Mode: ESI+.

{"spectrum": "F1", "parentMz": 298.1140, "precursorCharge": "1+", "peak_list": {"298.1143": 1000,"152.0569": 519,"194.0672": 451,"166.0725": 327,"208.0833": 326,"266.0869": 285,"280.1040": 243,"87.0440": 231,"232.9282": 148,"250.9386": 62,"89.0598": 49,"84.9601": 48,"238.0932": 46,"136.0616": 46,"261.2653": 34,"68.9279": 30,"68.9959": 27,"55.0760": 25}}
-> Best ion formula, uncertain: C11H16N5O5+. Eluted at 0.5 min.
Peak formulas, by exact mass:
  298.1143 = precursor
  280.1040 = C11H14N5O4+ (H2O lost)
  238.0932 = C9H12N5O3+ (C2H4O2 lost)
  208.0833 = C8H10N5O2+ (C3H6O3 lost)
  194.0672 = C7H8N5O2+
  166.0725 = C6H8N5O+
  152.0569 = C5H6N5O+
  136.0616 = C5H6N5+
  89.0598 = C4H9O2+
  87.0440 = C4H7O2+

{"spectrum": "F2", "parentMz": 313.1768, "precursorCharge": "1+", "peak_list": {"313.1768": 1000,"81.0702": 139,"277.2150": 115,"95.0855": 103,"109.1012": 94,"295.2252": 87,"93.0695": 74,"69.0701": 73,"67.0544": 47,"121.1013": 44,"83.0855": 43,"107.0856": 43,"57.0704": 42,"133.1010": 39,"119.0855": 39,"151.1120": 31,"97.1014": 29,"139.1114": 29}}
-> Composition C18H26NaO3+; not identified further. Another ion of the same compound would help confirm this. Eluted at 4.1 min.
Peak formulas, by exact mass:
  313.1768 = precursor
  151.1120 = C10H15O+
  139.1114 = C9H15O+
  133.1010 = C10H13+
  121.1013 = C9H13+
  119.0855 = C9H11+
  109.1012 = C8H13+
  107.0856 = C8H11+
  97.1014 = C7H13+
  95.0855 = C7H11+
  93.0695 = C7H9+
  83.0855 = C6H11+
  81.0702 = C6H9+
  69.0701 = C5H9+
  67.0544 = C5H7+
  57.0704 = C4H9+

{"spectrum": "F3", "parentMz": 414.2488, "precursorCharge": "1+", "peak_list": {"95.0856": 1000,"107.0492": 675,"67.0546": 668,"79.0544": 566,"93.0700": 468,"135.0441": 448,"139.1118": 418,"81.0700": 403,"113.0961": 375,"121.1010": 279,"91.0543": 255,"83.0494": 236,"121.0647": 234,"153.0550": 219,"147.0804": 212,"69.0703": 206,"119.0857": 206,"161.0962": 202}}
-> Likely formula C21H32O7 ([M+NH4]+, ion C21H36NO7+). Eluted at 3.5 min.
Peak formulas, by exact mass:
  161.0962 = C11H13O+
  153.0550 = C8H9O3+
  147.0804 = C10H11O+
  139.1118 = C9H15O+
  135.0441 = C8H7O2+
  121.1010 = C9H13+
  121.0647 = C8H9O+
  119.0857 = C9H11+
  113.0961 = C7H13O+
  107.0492 = C7H7O+
  95.0856 = C7H11+
  93.0700 = C7H9+
  91.0543 = C7H7+
  83.0494 = C5H7O+
  81.0700 = C6H9+
  79.0544 = C6H7+
  69.0703 = C5H9+
  67.0546 = C5H7+

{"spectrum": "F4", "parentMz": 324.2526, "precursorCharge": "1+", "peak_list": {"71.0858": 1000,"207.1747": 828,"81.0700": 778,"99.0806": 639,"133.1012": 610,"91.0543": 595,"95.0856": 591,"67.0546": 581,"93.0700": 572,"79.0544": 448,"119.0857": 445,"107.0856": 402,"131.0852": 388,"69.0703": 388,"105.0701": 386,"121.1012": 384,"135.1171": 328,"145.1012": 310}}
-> Composition C19H34NO3+; not identified further. Eluted at 4.9 min.
Peak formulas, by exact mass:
  207.1747 = C14H23O+
  145.1012 = C11H13+
  135.1171 = C10H15+
  133.1012 = C10H13+
  131.0852 = C10H11+
  121.1012 = C9H13+
  119.0857 = C9H11+
  107.0856 = C8H11+
  105.0701 = C8H9+
  99.0806 = C6H11O+
  95.0856 = C7H11+
  93.0700 = C7H9+
  91.0543 = C7H7+
  81.0700 = C6H9+
  79.0544 = C6H7+
  71.0858 = C5H11+
  69.0703 = C5H9+
  67.0546 = C5H7+

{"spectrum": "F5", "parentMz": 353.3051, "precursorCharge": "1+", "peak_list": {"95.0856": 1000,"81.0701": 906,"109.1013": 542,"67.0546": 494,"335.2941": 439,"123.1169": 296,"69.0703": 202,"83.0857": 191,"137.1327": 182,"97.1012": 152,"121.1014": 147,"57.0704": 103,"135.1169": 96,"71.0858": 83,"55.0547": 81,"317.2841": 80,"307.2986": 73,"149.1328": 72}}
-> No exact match. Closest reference: FA 18:1 ([M+H-H2O]+ 265.2526), shifted by +88.0524 (+C4H8O2). That gives C22H41O3+. The link is tentative. Eluted at 5.5 min.
Peak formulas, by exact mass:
  335.2941 = C22H39O2+ (H2O lost)
  149.1328 = C11H17+
  137.1327 = C10H17+
  135.1169 = C10H15+
  123.1169 = C9H15+
  121.1014 = C9H13+
  109.1013 = C8H13+
  97.1012 = C7H13+
  95.0856 = C7H11+
  83.0857 = C6H11+
  81.0701 = C6H9+
  71.0858 = C5H11+
  69.0703 = C5H9+
  67.0546 = C5H7+
  57.0704 = C4H9+
  55.0547 = C4H7+

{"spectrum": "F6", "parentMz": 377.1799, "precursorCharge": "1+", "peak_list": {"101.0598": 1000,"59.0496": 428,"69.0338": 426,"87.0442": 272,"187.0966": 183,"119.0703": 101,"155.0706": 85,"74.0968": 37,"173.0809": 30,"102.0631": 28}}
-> Composition C17H29O9+; not identified further. Class: Carboxylic acids and derivatives. Eluted at 3.0 min.
Peak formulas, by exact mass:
  187.0966 = C9H15O4+
  155.0706 = C8H11O3+
  119.0703 = C5H11O3+
  101.0598 = C5H9O2+
  87.0442 = C4H7O2+
  69.0338 = C4H5O+
  59.0496 = C3H7O+

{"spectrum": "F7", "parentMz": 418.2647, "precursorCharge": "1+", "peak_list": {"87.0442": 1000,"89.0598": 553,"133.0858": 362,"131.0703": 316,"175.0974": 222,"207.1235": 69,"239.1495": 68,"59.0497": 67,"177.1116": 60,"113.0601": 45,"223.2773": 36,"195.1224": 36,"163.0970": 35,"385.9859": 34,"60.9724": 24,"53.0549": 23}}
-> Likely formula C17H36O10 ([M+NH4]+, ion C17H40NO10+). Eluted at 1.9 min.
Peak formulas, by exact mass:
  239.1495 = C10H23O6+
  207.1235 = C9H19O5+
  177.1116 = C8H17O4+
  175.0974 = C8H15O4+
  133.0858 = C6H13O3+
  131.0703 = C6H11O3+
  113.0601 = C6H9O2+
  89.0598 = C4H9O2+
  87.0442 = C4H7O2+
  59.0497 = C3H7O+

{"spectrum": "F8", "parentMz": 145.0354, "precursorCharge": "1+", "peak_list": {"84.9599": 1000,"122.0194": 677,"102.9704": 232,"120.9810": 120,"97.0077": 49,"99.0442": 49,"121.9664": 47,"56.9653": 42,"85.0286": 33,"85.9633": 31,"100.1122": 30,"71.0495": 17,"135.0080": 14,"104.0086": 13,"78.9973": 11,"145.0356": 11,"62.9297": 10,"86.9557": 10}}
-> Unknown. Eluted at 1.1 min.

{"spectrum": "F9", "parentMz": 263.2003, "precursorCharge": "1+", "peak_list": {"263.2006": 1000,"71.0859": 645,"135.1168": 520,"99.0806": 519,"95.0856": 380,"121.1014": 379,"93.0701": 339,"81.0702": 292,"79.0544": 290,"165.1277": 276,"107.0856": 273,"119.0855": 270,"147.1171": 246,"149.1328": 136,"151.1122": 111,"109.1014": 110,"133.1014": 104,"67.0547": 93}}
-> Composition C17H27O2+; not identified further. Eluted at 4.3 min.
Peak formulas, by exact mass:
  263.2006 = precursor
  165.1277 = C11H17O+ (C6H10O lost)
  151.1122 = C10H15O+
  149.1328 = C11H17+
  147.1171 = C11H15+
  135.1168 = C10H15+
  133.1014 = C10H13+
  121.1014 = C9H13+
  119.0855 = C9H11+
  109.1014 = C8H13+
  107.0856 = C8H11+
  99.0806 = C6H11O+
  95.0856 = C7H11+
  93.0701 = C7H9+
  81.0702 = C6H9+
  79.0544 = C6H7+
  71.0859 = C5H11+
  67.0547 = C5H7+

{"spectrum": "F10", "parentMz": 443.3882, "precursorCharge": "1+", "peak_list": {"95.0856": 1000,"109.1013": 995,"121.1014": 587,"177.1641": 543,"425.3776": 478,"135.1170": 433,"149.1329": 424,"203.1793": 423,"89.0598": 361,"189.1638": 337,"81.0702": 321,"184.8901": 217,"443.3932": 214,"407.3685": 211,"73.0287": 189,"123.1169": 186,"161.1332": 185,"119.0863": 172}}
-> Likely formula C30H50O2 ([M+H]+, ion C30H51O2+). Class: Prenol lipids. Eluted at 5.2 min.
Ranked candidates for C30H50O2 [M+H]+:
  3-epi-glochidiol, C=C(C)C1CCC2(C)CCC3(C)C(CCC4C5(C)C(O)CC(O)C(C)(C)C5CCC43C)C12 (7%)
  Allobetulin, CC1(C)CCC23CCC4(C)C(CCC5C6(C)CCC(O)C(C)(C)C6CCC54C)C2C1OC3 (6%)
  Betulin, C=C(C)C1CCC2(CO)CCC3(C)C(CCC4C5(C)CCC(O)C(C)(C)C5CCC43C)C12 (6%)
  22-Hydroxy-1-hopanone, CC(C)(O)C1CCC2(C)C1CCC1(C)C2CCC2C3(C)C(=O)CCC(C)(C)C3CCC21C (4%)
  Lup-20(29)-ene-2alpha,3beta-diol, C=C(C)C1CCC2(C)CCC3(C)C(CCC4C5(C)CC(O)C(O)C(C)(C)C5CCC43C)C12 (4%)
  other (73%)
Peak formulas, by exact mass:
  443.3932 = precursor
  425.3776 = C30H49O+ (H2O lost)
  407.3685 = C30H47+ (2 H2O lost)
  203.1793 = C15H23+
  189.1638 = C14H21+
  177.1641 = C13H21+
  161.1332 = C12H17+
  149.1329 = C11H17+
  135.1170 = C10H15+
  123.1169 = C9H15+
  121.1014 = C9H13+
  119.0863 = C9H11+
  109.1013 = C8H13+
  95.0856 = C7H11+
  81.0702 = C6H9+
  73.0287 = C3H5O2+

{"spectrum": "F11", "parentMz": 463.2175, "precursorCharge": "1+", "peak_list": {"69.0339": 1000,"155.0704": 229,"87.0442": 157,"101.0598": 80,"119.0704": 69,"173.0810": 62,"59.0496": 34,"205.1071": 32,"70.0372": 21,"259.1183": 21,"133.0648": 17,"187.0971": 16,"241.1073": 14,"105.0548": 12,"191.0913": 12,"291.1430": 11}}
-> Composition C21H35O11+; not identified further. Class: Carboxylic acids and derivatives. Eluted at 3.4 min.
Peak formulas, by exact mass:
  173.0810 = C8H13O4+
  155.0704 = C8H11O3+
  119.0704 = C5H11O3+
  101.0598 = C5H9O2+
  87.0442 = C4H7O2+
  69.0339 = C4H5O+

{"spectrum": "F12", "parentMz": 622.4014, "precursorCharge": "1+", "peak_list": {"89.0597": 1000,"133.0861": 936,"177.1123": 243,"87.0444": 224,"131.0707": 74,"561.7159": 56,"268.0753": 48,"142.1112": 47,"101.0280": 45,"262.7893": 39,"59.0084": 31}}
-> Likely formula C27H56O14 ([M+NH4]+, ion C27H60NO14+). Class: Organooxygen compounds. Eluted at 2.3 min.
Ranked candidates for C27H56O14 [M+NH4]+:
  COCCOCCOCCOCCOCCOCCOCCOCCOCCOCCOCCOCCOCCO (30%)
  CC(O)COCCOCCOCCOCCOCCOCCOCCOCCOCCOCCOCCOCCO (in silico) (4%)
  other (66%)
Peak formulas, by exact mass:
  177.1123 = C8H17O4+
  133.0861 = C6H13O3+
  131.0707 = C6H11O3+
  89.0597 = C4H9O2+
  87.0444 = C4H7O2+

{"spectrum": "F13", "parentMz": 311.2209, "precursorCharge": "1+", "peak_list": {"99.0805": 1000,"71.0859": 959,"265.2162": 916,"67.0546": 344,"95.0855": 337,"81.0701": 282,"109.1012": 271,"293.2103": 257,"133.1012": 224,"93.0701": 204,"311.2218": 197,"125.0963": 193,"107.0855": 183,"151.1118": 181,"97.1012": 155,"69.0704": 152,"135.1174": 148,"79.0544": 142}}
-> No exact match. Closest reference: FA 18:3;O ([M+H]+ 295.2268), shifted by +15.9949 (+O). Likely C18H30O4, observed as [M+H]+. The link is tentative. Eluted at 4.0 min.
Peak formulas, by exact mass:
  311.2218 = precursor
  293.2103 = C18H29O3+ (H2O lost)
  151.1118 = C10H15O+
  135.1174 = C10H15+
  133.1012 = C10H13+
  125.0963 = C8H13O+
  109.1012 = C8H13+
  107.0855 = C8H11+
  99.0805 = C6H11O+
  97.1012 = C7H13+
  95.0855 = C7H11+
  93.0701 = C7H9+
  81.0701 = C6H9+
  79.0544 = C6H7+
  71.0859 = C5H11+
  69.0704 = C5H9+
  67.0546 = C5H7+

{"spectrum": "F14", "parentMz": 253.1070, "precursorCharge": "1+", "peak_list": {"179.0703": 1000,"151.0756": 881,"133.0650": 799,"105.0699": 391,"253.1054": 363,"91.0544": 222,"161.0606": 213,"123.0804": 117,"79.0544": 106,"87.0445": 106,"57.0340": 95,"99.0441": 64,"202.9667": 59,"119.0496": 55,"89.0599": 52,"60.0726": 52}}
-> Likely formula C13H16O5 ([M+H]+, ion C13H17O5+). Eluted at 2.3 min.
Peak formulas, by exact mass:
  253.1054 = precursor
  179.0703 = C10H11O3+ (C3H6O2 lost)
  161.0606 = C10H9O2+ (C3H8O3 lost)
  151.0756 = C9H11O2+
  133.0650 = C9H9O+
  123.0804 = C8H11O+
  119.0496 = C8H7O+
  105.0699 = C8H9+
  99.0441 = C5H7O2+
  91.0544 = C7H7+
  89.0599 = C4H9O2+
  87.0445 = C4H7O2+
  79.0544 = C6H7+
  57.0340 = C3H5O+

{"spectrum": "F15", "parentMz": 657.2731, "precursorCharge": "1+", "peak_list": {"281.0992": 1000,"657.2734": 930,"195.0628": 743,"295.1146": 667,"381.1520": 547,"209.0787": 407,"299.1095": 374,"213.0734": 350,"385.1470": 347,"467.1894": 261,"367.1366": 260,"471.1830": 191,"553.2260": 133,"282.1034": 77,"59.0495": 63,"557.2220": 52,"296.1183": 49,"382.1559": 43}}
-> Likely formula C29H46O15 ([M+Na]+, ion C29H46NaO15+). Class: Carboxylic acids and derivatives. Eluted at 3.9 min.
Ranked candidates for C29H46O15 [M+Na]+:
  COC(=O)CC(C)OC(=O)CC(C)OC(=O)CC(C)OC(=O)CC(C)OC(=O)CC(C)OC(=O)CC(C)OC(=O)CC(C)O (in silico) (18%)
  other (82%)
Peak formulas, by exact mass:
  657.2734 = precursor
  471.1830 = C20H32NaO11+
  385.1470 = C16H26NaO9+
  381.1520 = C17H26NaO8+
  367.1366 = C16H24NaO8+
  299.1095 = C12H20NaO7+
  295.1146 = C13H20NaO6+
  281.0992 = C12H18NaO6+
  213.0734 = C8H14NaO5+
  209.0787 = C9H14NaO4+
  195.0628 = C8H12NaO4+
  59.0495 = C3H7O+

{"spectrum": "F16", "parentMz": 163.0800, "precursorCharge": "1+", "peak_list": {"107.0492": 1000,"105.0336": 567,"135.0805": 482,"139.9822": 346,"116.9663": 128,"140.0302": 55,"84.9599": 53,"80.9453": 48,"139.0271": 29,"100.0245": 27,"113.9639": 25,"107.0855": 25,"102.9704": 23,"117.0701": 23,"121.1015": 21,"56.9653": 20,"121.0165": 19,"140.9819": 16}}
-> No annotation. Eluted at 3.1 min.

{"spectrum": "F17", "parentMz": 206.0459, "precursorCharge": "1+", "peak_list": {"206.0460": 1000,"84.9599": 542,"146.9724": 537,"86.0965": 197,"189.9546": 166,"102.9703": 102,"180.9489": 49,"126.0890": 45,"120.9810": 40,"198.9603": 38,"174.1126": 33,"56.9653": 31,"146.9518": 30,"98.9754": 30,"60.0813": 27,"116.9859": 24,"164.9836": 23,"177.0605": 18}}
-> Likely formula C5H13NO4S ([M+Na]+, ion C5H13NNaO4S+). Class: Organic sulfuric acids and derivatives. Eluted at 0.3 min.
Ranked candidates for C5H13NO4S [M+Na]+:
  choline sulfate, C[N+](C)(C)CCOS(=O)(=O)[O-] (47%)
  other (53%)
Peak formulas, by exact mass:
  206.0460 = precursor
  146.9724 = C2H4NaO4S+ (C3H9N lost)
  126.0890 = C5H13NNaO+ (SO3 lost)
  98.9754 = H3O4S+
  86.0965 = C5H12N+
  60.0813 = C3H10N+

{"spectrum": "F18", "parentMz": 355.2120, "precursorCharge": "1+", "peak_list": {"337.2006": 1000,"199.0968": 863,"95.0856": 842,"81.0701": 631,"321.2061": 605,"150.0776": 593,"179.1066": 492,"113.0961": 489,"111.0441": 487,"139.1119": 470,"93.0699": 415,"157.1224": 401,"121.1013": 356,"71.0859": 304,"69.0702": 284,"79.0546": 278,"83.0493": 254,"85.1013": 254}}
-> Composition C19H31O6+; not identified further. Eluted at 3.5 min.
Peak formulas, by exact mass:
  337.2006 = C19H29O5+ (H2O lost)
  199.0968 = C10H15O4+
  179.1066 = C11H15O2+
  157.1224 = C9H17O2+
  139.1119 = C9H15O+
  121.1013 = C9H13+
  113.0961 = C7H13O+
  111.0441 = C6H7O2+
  95.0856 = C7H11+
  93.0699 = C7H9+
  85.1013 = C6H13+
  83.0493 = C5H7O+
  81.0701 = C6H9+
  79.0546 = C6H7+
  71.0859 = C5H11+
  69.0702 = C5H9+

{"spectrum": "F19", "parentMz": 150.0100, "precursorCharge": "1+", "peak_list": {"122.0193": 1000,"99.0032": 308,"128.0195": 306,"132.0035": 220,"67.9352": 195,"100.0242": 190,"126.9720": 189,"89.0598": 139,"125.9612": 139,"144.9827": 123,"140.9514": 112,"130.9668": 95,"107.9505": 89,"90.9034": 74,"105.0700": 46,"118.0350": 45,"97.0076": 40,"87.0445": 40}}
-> Unassigned. Eluted at 1.9 min.

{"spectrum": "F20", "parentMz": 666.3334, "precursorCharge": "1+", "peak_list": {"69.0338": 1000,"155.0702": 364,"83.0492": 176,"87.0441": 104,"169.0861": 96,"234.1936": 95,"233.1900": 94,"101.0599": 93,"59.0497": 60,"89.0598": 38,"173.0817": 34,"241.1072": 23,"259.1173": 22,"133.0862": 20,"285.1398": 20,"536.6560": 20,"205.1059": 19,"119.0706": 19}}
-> Likely formula C30H48O15 ([M+NH4]+, ion C30H52NO15+). Class: Carboxylic acids and derivatives. Eluted at 4.1 min.
Peak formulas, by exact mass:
  233.1900 = C16H25O+
  169.0861 = C9H13O3+
  155.0702 = C8H11O3+
  101.0599 = C5H9O2+
  87.0441 = C4H7O2+
  83.0492 = C5H7O+
  69.0338 = C4H5O+
  59.0497 = C3H7O+

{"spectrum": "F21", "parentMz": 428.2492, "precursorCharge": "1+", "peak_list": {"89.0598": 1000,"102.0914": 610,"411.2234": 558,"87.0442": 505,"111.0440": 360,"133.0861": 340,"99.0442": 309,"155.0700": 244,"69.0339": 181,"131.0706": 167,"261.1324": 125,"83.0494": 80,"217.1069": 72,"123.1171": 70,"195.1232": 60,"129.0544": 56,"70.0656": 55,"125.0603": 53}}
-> Composition C18H38NO10+; not identified further. Eluted at 1.7 min.
Peak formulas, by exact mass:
  411.2234 = C18H35O10+ (NH3 lost)
  217.1069 = C10H17O5+
  195.1232 = C8H19O5+
  155.0700 = C8H11O3+
  133.0861 = C6H13O3+
  131.0706 = C6H11O3+
  129.0544 = C6H9O3+
  125.0603 = C7H9O2+
  123.1171 = C9H15+
  111.0440 = C6H7O2+
  99.0442 = C5H7O2+
  89.0598 = C4H9O2+
  87.0442 = C4H7O2+
  83.0494 = C5H7O+
  69.0339 = C4H5O+

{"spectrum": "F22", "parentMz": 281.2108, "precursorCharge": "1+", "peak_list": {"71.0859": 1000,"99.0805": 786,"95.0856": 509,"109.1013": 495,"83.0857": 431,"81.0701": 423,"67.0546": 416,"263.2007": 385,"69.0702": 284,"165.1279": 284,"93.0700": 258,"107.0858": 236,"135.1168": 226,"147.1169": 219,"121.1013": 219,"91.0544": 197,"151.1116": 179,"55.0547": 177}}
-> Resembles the [M+H-H2O]+ spectrum of FA 18:2;O (m/z 279.2319); the precursor differs by +O -CH2. That gives C17H29O3+. The link is tentative. Eluted at 4.3 min.
Peak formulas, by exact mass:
  263.2007 = C17H27O2+ (H2O lost)
  165.1279 = C11H17O+
  151.1116 = C10H15O+
  147.1169 = C11H15+
  135.1168 = C10H15+
  121.1013 = C9H13+
  109.1013 = C8H13+
  107.0858 = C8H11+
  99.0805 = C6H11O+
  95.0856 = C7H11+
  93.0700 = C7H9+
  91.0544 = C7H7+
  83.0857 = C6H11+
  81.0701 = C6H9+
  71.0859 = C5H11+
  69.0702 = C5H9+
  67.0546 = C5H7+
  55.0547 = C4H7+

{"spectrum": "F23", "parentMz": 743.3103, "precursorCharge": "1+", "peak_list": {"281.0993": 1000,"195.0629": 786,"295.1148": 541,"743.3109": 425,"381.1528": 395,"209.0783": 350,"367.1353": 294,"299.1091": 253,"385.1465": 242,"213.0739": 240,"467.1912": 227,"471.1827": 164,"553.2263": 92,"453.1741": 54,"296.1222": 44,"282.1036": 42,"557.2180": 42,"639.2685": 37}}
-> Likely formula C33H52O17 ([M+Na]+, ion C33H52NaO17+). Class: Carboxylic acids and derivatives. Eluted at 4.1 min.
Ranked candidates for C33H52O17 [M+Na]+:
  COC(=O)CC(C)OC(=O)CC(C)OC(=O)CC(C)OC(=O)CC(C)OC(=O)CC(C)OC(=O)CC(C)OC(=O)CC(C)OC(=O)CC(C)O (in silico) (16%)
  other (84%)
Peak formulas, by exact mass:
  743.3109 = precursor
  557.2180 = C24H38NaO13+
  471.1827 = C20H32NaO11+
  385.1465 = C16H26NaO9+
  299.1091 = C12H20NaO7+
  295.1148 = C13H20NaO6+
  281.0993 = C12H18NaO6+
  213.0739 = C8H14NaO5+
  209.0783 = C9H14NaO4+
  195.0629 = C8H12NaO4+

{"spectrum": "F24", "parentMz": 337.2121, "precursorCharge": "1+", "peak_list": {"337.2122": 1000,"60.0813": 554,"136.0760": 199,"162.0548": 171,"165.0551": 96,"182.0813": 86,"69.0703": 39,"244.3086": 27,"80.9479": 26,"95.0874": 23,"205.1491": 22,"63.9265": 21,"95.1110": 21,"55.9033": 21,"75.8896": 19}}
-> Composition C18H29N2O4+; not identified further. Class: Carboxylic acids and derivatives. Eluted at 1.6 min.
Peak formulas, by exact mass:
  337.2122 = precursor
  182.0813 = C9H12NO3+
  165.0551 = C9H9O3+
  162.0548 = C9H8NO2+
  136.0760 = C8H10NO+
  69.0703 = C5H9+
  60.0813 = C3H10N+

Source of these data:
Source given for the study: environmental samples
Mass spectrometer: Q Exactive
Preparation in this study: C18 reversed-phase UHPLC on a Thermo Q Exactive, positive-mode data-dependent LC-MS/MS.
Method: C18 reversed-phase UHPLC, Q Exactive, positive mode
Dataset: EMP 500 Metabolomics
Repository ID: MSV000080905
